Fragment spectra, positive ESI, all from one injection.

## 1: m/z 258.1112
weak (0-10%): 166.064 [C5H13NO3P+ (piece *P(=O)([O-])OCC[N+](C)(C)C)],130.087,84.083,258.111 [C8H21NO6P+ (precursor)],129.103,185.078
medium (10-30%): 86.098 [C5H12N+ loss of C3H9O6P],98.986 [H4O4P+ loss of C8H17NO2]
strong (30-100%): 125.001 [C2H6O4P+ loss of C6H15NO2],184.074 [C5H15NO4P+ phosphocholine head group],104.108 [C5H14NO+ choline]
-> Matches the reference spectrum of Glycero-3-phosphocholine. Formula C8H20NO6P, ion [M+H]+, structure C[N+](C)(C)CCOP(=O)([O-])OCC(O)CO. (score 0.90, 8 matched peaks). Retention time: 0.3 min.

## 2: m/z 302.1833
weak (0-10%): 142.099 [C6H12N3O+ loss of C6H12N2O3],284.174 [C12H22N5O3+ loss of H2O],110.072 [C5H8N3+ loss of C7H16N2O4],243.135 [C11H19N2O4+ loss of CH5N3]
medium (10-30%): 130.098 [C5H12N3O+ loss of C7H12N2O3],115.088 [C5H11N2O+ loss of C7H13N3O3],72.083,114.103 [C5H12N3+ loss of C7H12N2O4],224.141,257.163 [C11H21N4O3+ loss of CH3NO],127.088 [C6H11N2O+ loss of C6H13N3O3]
strong (30-100%): 302.183 [C12H24N5O4+ (precursor)],158.094 [C6H12N3O2+ loss of C6H12N2O2],116.072 [C5H10NO2+ loss of C7H14N4O2],175.120 [C6H15N4O2+ loss of C6H9NO2],100.077 [C5H10NO+],112.088 [C5H10N3+ loss of C7H14N2O4],70.067
-> Level 3: related to the [M+H]+ ion of Valylarginine, CC(C)C(N)C(=O)NC(CCCN=C(N)N)C(=O)O, with +CO (+27.9949 Da). Ion C12H24N5O4+, neutral C12H23N5O4. The scaffold is a hypothesis. Retention time: 0.4 min.

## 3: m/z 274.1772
weak (0-10%): 72.083,98.062 [C5H8NO+ loss of C7H16N2O3],173.132,130.091,239.138,86.099,164.073,111.094,147.106
medium (10-30%): 84.047,100.077 [C5H10NO+ loss of C7H14N2O3],147.077 [C5H11N2O3+ loss of C7H13NO],175.112 [C10H13N3+•],112.077 [C6H10NO+ loss of C6H14N2O3],110.071 [C5H8N3+ loss of C7H16O4]
strong (30-100%): 84.082 [C5H10N+ loss of C7H14N2O4],129.103 [C6H13N2O+ loss of C6H11NO3],130.050 [C5H8NO3+ loss of C7H16N2O]
-> Ion C12H24N3O4+, likely [M+H]+ of C12H23N3O4; structure open. Likely class: Carboxylic acids and derivatives. Estimated probability 0.95. Retention time: 0.5 min.
Candidates for C12H23N3O4 [M+H]+, with the chance of each: Gly-Val-Val, CC(C)C(NC(=O)C(NC(=O)CN)C(C)C)C(=O)O (7%); CC(C)C(NC(=O)C(CCCCN)NC=O)C(=O)O (in silico) (6%); CC(C)C(NC(=O)C(N)CCCCNC=O)C(=O)O (in silico) (3%); something else (84%)

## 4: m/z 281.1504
weak (0-10%): 165.055 [C9H9O3+ loss of C5H12N2O],123.045 [C7H7O2+ loss of C7H14N2O2],137.080,169.134 [C9H17N2O+ loss of C5H4O3],182.083 [C9H12NO3+ loss of C5H9NO],147.046
medium (10-30%): 119.050 [C8H7O+ loss of C6H14N2O3],72.082,91.056 [C7H7+ loss of C7H14N2O4]
strong (30-100%): 136.076 [C8H10NO+ loss of C6H11NO3]
-> The ion is C14H21N2O4+. Estimated probability 1.00. Retention time: 0.6 min.

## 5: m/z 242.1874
weak (0-10%): 129.104 [C6H13N2O+ loss of C6H11NO],226.165,114.042,169.099 [C8H13N2O2+ loss of C4H11N],153.147
medium (10-30%): 84.082 [C5H10N+ loss of C7H14N2O2],113.036 [C4H5N2O2+ loss of C8H19N],86.098,85.041,96.083,170.105,242.187 [C12H24N3O2+ (precursor)]
strong (30-100%): 225.161 [C12H21N2O2+ loss of NH3],141.103 [C7H13N2O+ loss of C5H11NO],197.166 [C11H21N2O+ loss of CH3NO],152.144 [C10H18N+ loss of C2H6N2O2],113.108 [C6H13N2+ loss of C6H11NO2],112.077 [C6H10NO+ loss of C6H14N2O]
-> Ion C12H24N3O2+, likely [M+H]+ of C12H23N3O2; structure open. Estimated probability 0.83. Retention time: 0.6 min.
Candidates for C12H23N3O2 [M+H]+, with the chance of each: 3-(4-aminobutyl)-6-(2-methylpropyl)piperazine-2,5-dione, CC(C)CC1NC(=O)C(CCCCN)NC1=O (25%); 3-(4-aminobutyl)-6-[(2S)-butan-2-yl]piperazine-2,5-dione, CCC(C)C1NC(=O)C(CCCCN)NC1=O (in silico) (6%); something else (69%)

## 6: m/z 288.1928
weak (0-10%): 131.090,85.086,253.156 [C13H21N2O3+ loss of H2O + NH3],69.071,113.108
medium (10-30%): 141.103 [C7H13N2O+ loss of C6H13NO3],86.097 [C5H12N+],270.182 [C13H24N3O3+ loss of H2O],288.192 [C13H26N3O4+ (precursor)],252.171
strong (30-100%): 130.087 [C6H12NO2+ loss of C7H14N2O2],84.082 [C5H10N+],114.092,129.103 [C6H13N2O+ loss of C7H13NO3],147.113 [C6H15N2O2+ loss of C7H11NO2]
-> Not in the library, but it fragments like Lys-C4:0 (CCCC(=O)NC(CCCCN)C(=O)O) offset by +71.0371 = +C3H5NO. So [M+H]+ of C13H25N3O4. Treat the relationship as a lead only. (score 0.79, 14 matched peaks). Retention time: 0.7 min.

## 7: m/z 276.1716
weak (0-10%): 121.085,168.090
medium (10-30%): 113.036 [C4H5N2O2+ loss of C11H17N],84.082 [C5H10N+ loss of C10H12N2O2],112.077 [C6H10NO+ loss of C9H12N2O],130.065,136.077 [C8H10NO+ loss of C7H12N2O],260.148,147.093 [C9H11N2+ loss of C6H11NO2],276.171 [C15H22N3O2+ (precursor)],84.046,203.083 [C11H11N2O2+ loss of C4H11N]
strong (30-100%): 120.082 [C8H10N+ loss of C7H12N2O2],259.145 [C15H19N2O2+ loss of NH3],175.087 [C10H11N2O+ loss of C5H11NO],91.055 [C7H7+ loss of C8H15N3O2],186.129 [C13H16N+ loss of C2H6N2O2],231.150 [C14H19N2O+ loss of CH3NO]
-> The ion is C15H22N3O2+. Estimated probability 1.00. Retention time: 0.7 min.
Candidates for C15H21N3O2 [M+H]+, with the chance of each: 3-(4-aminobutyl)-6-benzylpiperazine-2,5-dione, NCCCCC1NC(=O)C(Cc2ccccc2)NC1=O (41%); something else (59%)

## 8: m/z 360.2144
weak (0-10%): 110.073 [C5H8N3+],210.162 [C11H20N3O+ loss of C5H10O5]
medium (10-30%): 147.112,72.083,195.115 [C10H15N2O2+ loss of C6H15NO4],183.150 [C10H19N2O+ loss of C6H11NO5],148.062 [C5H10NO4+],138.129 [C9H16N+],112.077 [C6H10NO+],157.134 [C8H17N2O+],130.107,175.120,100.076 [C5H10NO+]
strong (30-100%): 129.103 [C6H13N2O+],84.082 [C5H10N+],86.097 [C5H12N+],185.165,130.087 [C6H12NO2+]
-> Ion C16H30N3O6+, likely [M+H]+ of C16H29N3O6; structure open. Estimated probability 0.94. Retention time: 0.7 min.

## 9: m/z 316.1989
weak (0-10%): 237.171,257.149,130.066 [C9H8N+ loss of C4H18N4O4],176.123
medium (10-30%): 112.088 [C5H10N3+],86.098 [C5H12N+],130.099 [C5H12N3O+ loss of C8H14N2O3],70.068,115.089,271.178,156.114 [C7H14N3O+ loss of C6H12N2O3],141.104,238.156
strong (30-100%): 316.199 [C13H26N5O4+ (precursor)],158.093 [C6H12N3O2+ loss of C7H14N2O2],175.120 [C6H15N4O2+ loss of C7H11NO2],116.072 [C5H10NO2+],114.093
-> Level 3: related to the [M+H]+ ion of Valylarginine, CC(C)C(N)C(=O)NC(CCCN=C(N)N)C(=O)O, with +C2H2O (+42.0106 Da). Likely C13H25N5O4, observed as [M+H]+. The link is tentative. Retention time: 0.8 min.

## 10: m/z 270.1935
weak (0-10%): 212.148,141.104 [C7H13N2O+ loss of C5H11N3O],253.167 [C12H21N4O2+ loss of NH3],184.154,113.109 [C6H13N2+ loss of C6H11N3O2],185.105
medium (10-30%): 98.061 [C5H8NO+ loss of C7H16N4O],166.124 [C10H16NO+ loss of C2H8N4O],270.194 [C12H24N5O2+ (precursor)],138.129 [C9H16N+ loss of C3H8N4O2]
strong (30-100%): 211.145 [C11H19N2O2+ loss of CH5N3],183.151 [C10H19N2O+ loss of C2H5N3O]
-> Ion C12H24N5O2+, likely [M+H]+ of C12H23N5O2; structure open. Estimated probability 0.97. Retention time: 0.8 min.
Candidates for C12H23N5O2 [M+H]+, with the chance of each: cyclo(L-Leu-Arg), CC(C)CC1NC(=O)C(CCCNC(=N)N)NC1=O (44%); CCC(C)C1NC(=O)C(CCCNC(=N)N)NC1=O (in silico) (7%); something else (49%)

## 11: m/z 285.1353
weak (0-10%): 130.066 [C9H8N+ loss of C6H9N3O2],166.064,111.075,268.107,82.055,84.082,83.061,224.118,213.123
medium (10-30%): 212.118,112.077,257.142 [C14H17N4O+ loss of CO]
strong (30-100%): 110.073 [C5H8N3+ loss of C10H9NO2],120.082 [C8H10N+ loss of C7H7N3O2],285.134 [C15H17N4O2+ (precursor)]
-> The ion is C15H17N4O2+. Estimated probability 1.00. Retention time: 0.9 min.
Candidates, with the chance of each: CYCLO(-HIS-PHE), O=C1NC(Cc2cnc[nH]2)C(=O)NC1Cc1ccccc1 as [M+H]+ (49%); Phe-his, NC(Cc1ccccc1)C(=O)NC(Cc1cnc[nH]1)C(=O)O as [M+H-H2O]+ (14%); something else (37%)

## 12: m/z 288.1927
weak (0-10%): 112.077 [C6H10NO+ loss of C7H16N2O3],253.155 [C13H21N2O3+ loss of H2O + NH3],132.103 [C6H14NO2+ loss of C7H12N2O2],130.106,85.086,270.184 [C13H24N3O3+ loss of H2O],288.193 [C13H26N3O4+ (precursor)],139.087 [C7H11N2O+ loss of C6H15NO3],242.188 [C12H24N3O2+ loss of CH2O2],130.089,197.164,157.098 [C7H13N2O2+ loss of C6H13NO2],152.144,111.093
medium (10-30%): 175.108 [C7H15N2O3+ loss of C6H11NO],86.098 [C5H12N+]
strong (30-100%): 129.103 [C6H13N2O+ loss of C7H13NO3],84.082
-> Ion C13H26N3O4+, likely [M+H]+ of C13H25N3O4; structure open. Estimated probability 0.98. Retention time: 1.2 min.
Candidates for C13H25N3O4 [M+H]+, with the chance of each: CC(C)CC(NC(=O)C(CCCCN)NC=O)C(=O)O (in silico) (8%); [(2S)-2-formamidohexanoyl] (2S)-2,6-diaminohexanoate, CCCCC(NC=O)C(=O)OC(=O)C(N)CCCCN (4%); CCC(C)C(NC(=O)C(CCCCN)NC=O)C(=O)O (in silico) (4%); something else (84%)

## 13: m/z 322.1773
weak (0-10%): 175.088 [C10H11N2O+ loss of C6H13NO3],286.157 [C16H20N3O2+ loss of 2 H2O],304.165,121.085,322.175 [C16H24N3O4+ (precursor)],103.056,105.071
medium (10-30%): 84.082 [C5H10N+],129.104 [C6H13N2O+ loss of C10H11NO3],148.076 [C9H10NO+ loss of C7H14N2O3],147.113 [C6H15N2O2+ loss of C10H9NO2]
strong (30-100%): 120.082 [C8H10N+],130.087 [C6H12NO2+ loss of C10H12N2O2]
-> Ion C16H24N3O4+, likely [M+H]+ of C16H23N3O4; structure open. Likely class: Carboxylic acids and derivatives. Estimated probability 0.98. Retention time: 1.2 min.
Candidates for C16H23N3O4 [M+H]+, with the chance of each: NCCCCC(NC(=O)C(Cc1ccccc1)NC=O)C(=O)O (in silico) (17%); something else (83%)

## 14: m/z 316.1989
weak (0-10%): 98.061 [C5H8NO+],70.067,158.092,204.119,225.172 [C11H21N4O+ loss of C2H5NO3],116.072 [C5H10NO2+]
medium (10-30%): 211.144 [C9H17N5O+•],112.087 [C5H10N3+],316.199 [C13H26N5O4+ (precursor)],257.151 [C12H21N2O4+ loss of CH5N3],175.120 [C6H15N4O2+ loss of C7H11NO2],144.067 [C6H10NO3+ loss of C7H16N4O],271.178 [C12H23N4O3+ loss of CH3NO],115.087 [C5H11N2O+],86.098,183.150 [C10H19N2O+ loss of C3H7N3O3],185.105 [C7H13N4O2+ loss of C6H13NO2]
strong (30-100%): 203.115 [C7H15N4O3+ loss of C6H11NO]
-> The ion is C13H26N5O4+. Estimated probability 1.00. Retention time: 1.3 min.

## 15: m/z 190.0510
weak (0-10%): 163.059,89.040
medium (10-30%): 116.050 [C8H6N+ loss of C2H2O3]
strong (30-100%): 162.056 [C9H8NO2+ loss of CO],144.045 [C9H6NO+ loss of CH2O2]
-> [M+H]+ of Kynurenic acid (C10H7NO3); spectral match. O=C(O)c1cc(O)c2ccccc2n1 Ambiguous: 1-oxo-1,2-dihydroisoquinoline-3-carboxylic acid (O=C(O)c1cc2ccccc2c(=O)[nH]1) fits too. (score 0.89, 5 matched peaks). Retention time: 1.4 min.

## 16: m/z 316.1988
weak (0-10%): 185.105 [C7H13N4O2+ loss of C6H13NO2],132.104 [C6H14NO2+ loss of C7H12N4O2],70.067,204.117,229.155,158.093 [C6H12N3O2+ loss of C7H14N2O2]
medium (10-30%): 316.199 [C13H26N5O4+ (precursor)],271.177 [C12H23N4O3+ loss of CH3NO],257.151 [C12H21N2O4+ loss of CH5N3],211.145 [C11H19N2O2+ loss of C2H7N3O2],112.088 [C5H10N3+],175.120 [C6H15N4O2+ loss of C7H11NO2],144.067 [C6H10NO3+ loss of C7H16N4O],115.088 [C5H11N2O+],86.098 [C5H12N+],183.150 [C10H19N2O+ loss of C3H7N3O3],98.061 [C5H8NO+]
strong (30-100%): 203.115 [C7H15N4O3+ loss of C6H11NO]
-> The ion is C13H26N5O4+. Estimated probability 1.00. Retention time: 1.4 min.

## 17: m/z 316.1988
weak (0-10%): 185.104 [C7H13N4O2+ loss of C6H13NO2],204.117,70.067,116.072 [C5H10NO2+],132.103 [C6H14NO2+ loss of C7H12N4O2],229.155
medium (10-30%): 316.199 [C13H26N5O4+ (precursor)],271.177,211.145,257.151 [C12H21N2O4+ loss of CH5N3],175.120 [C6H15N4O2+ loss of C7H11NO2],115.087 [C5H11N2O+],144.066 [C6H10NO3+ loss of C7H16N4O],112.088 [C5H10N3+],183.150 [C10H19N2O+ loss of C3H7N3O3],98.062 [C5H8NO+],86.098
strong (30-100%): 203.115 [C7H15N4O3+ loss of C6H11NO]
-> The ion is C13H26N5O4+. Estimated probability 1.00. Retention time: 1.4 min.

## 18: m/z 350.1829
weak (0-10%): 305.160,130.095,70.067,114.102,115.086,190.097,175.090,166.087 [C9H12NO2+ loss of C7H12N4O2],332.170,176.073
medium (10-30%): 158.093 [C6H12N3O2+ loss of C10H12N2O2],116.071 [C5H10NO2+],175.119 [C6H15N4O2+ loss of C10H9NO2],121.086,112.087 [C5H10N3+]
strong (30-100%): 120.082 [C8H10N+],350.183 [C16H24N5O4+ (precursor)],148.077 [C9H10NO+]
-> Ion C16H24N5O4+, likely [M+H]+ of C16H23N5O4; structure open. Estimated probability 0.93. Retention time: 1.5 min.

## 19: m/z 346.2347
weak (0-10%): 116.072 [C5H10NO2+],175.120,87.102,233.150,158.094 [C6H12N3O2+ loss of C10H20O3],148.077 [C9H10NO+ loss of C7H22N2O4],215.137,102.056,69.073,70.067
medium (10-30%): 120.082 [C8H10N+]
strong (30-100%): 86.098 [C5H12N+],199.183 [C11H23N2O+ loss of C5H9NO4]
-> Ion C16H32N3O5+, likely [M+H]+ of C16H31N3O5; structure open. Estimated probability 0.98. Retention time: 1.5 min.

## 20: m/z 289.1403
weak (0-10%): 69.072,175.120,124.084,115.095,149.061,85.031,70.066 [C4H8N+],129.104,120.083,110.073
medium (10-30%): 86.098 [C5H12N+]
strong (30-100%): 130.051 [C5H8NO3+ loss of C7H13NO3],84.046 [C4H6NO+],148.061 [C5H10NO4+ loss of C7H11NO2],102.056 [C4H8NO2+ loss of C8H13NO4],114.092 [C6H12NO+ loss of C6H9NO5]
-> Ion C12H21N2O6+, likely [M+H]+ of C12H20N2O6; structure open. Estimated probability 0.99. Retention time: 1.5 min.
Candidates for C12H20N2O6 [M+H]+, with the chance of each: CCC(C)C(NC=O)C(=O)NC(CCC(=O)O)C(=O)O (in silico) (10%); something else (90%)

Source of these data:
Source given for the study: food metagenome
MS platform: maXis
Material: black ant
Method: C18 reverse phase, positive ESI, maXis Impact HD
Extract: ethanol-water (19:1)
Project: GFOP - Food - Italy - Italy plate2
Keywords: food, Italy
Accession: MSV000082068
